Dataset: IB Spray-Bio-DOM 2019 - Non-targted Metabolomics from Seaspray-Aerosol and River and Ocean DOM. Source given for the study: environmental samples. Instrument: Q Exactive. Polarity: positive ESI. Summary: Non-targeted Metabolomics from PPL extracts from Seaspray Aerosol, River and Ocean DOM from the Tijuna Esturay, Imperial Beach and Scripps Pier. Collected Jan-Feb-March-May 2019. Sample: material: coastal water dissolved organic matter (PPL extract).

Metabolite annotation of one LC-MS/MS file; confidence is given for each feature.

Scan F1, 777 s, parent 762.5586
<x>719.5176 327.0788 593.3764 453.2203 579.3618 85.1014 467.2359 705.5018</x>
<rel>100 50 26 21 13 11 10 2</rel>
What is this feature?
Not annotated.

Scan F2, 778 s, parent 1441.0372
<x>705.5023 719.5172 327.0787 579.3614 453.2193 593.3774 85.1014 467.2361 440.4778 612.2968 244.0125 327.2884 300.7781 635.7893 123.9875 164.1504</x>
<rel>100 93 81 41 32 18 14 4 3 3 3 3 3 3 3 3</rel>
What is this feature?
Unknown.

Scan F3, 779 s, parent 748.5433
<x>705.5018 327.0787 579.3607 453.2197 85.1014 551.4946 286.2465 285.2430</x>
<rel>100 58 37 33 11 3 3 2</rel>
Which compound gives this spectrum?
Unassigned.

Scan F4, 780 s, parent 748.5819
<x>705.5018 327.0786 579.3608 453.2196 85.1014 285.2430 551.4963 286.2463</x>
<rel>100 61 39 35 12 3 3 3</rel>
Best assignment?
Unassigned.

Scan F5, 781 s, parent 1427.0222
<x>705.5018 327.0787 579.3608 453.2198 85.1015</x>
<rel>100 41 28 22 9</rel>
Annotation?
Not annotated.

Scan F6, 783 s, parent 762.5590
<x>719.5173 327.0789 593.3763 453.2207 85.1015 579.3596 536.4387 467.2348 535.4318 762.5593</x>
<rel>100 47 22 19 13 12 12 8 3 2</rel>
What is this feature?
Not annotated.

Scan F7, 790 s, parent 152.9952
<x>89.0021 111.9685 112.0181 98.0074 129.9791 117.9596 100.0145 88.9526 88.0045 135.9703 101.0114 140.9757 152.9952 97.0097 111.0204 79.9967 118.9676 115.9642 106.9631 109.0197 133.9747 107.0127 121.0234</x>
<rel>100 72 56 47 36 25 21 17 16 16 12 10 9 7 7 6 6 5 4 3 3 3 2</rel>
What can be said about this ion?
No confident match or formula.

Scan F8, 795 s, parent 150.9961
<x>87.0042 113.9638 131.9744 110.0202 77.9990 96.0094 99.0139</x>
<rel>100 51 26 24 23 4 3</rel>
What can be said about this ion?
Not annotated.

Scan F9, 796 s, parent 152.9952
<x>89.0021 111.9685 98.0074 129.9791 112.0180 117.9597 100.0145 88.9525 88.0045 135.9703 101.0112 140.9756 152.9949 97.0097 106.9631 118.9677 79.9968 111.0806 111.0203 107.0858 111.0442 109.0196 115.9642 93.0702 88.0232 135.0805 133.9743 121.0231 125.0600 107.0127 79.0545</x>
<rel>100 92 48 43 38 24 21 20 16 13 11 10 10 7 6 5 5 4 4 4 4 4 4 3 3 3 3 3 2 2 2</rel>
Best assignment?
No confident match or formula.

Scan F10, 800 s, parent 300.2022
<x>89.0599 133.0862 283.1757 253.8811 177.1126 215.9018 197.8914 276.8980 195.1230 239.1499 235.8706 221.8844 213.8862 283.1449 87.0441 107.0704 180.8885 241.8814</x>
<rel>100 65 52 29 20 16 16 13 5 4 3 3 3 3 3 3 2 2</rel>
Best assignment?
Best structure, with high confidence: Hexaethylene glycol, OCCOCCOCCOCCOCCOCCO (C12H26O7, [M+NH4]+). (p = 0.95).
Assigned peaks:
  89.0599 C4H9O2+
  195.1230 C8H19O5+ (C4H11NO2 lost)
  283.1757 C12H27O7+ (NH3 lost)
Candidates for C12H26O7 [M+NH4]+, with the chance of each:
  Hexaethylene glycol, OCCOCCOCCOCCOCCOCCO: 95%
  something else: 5%
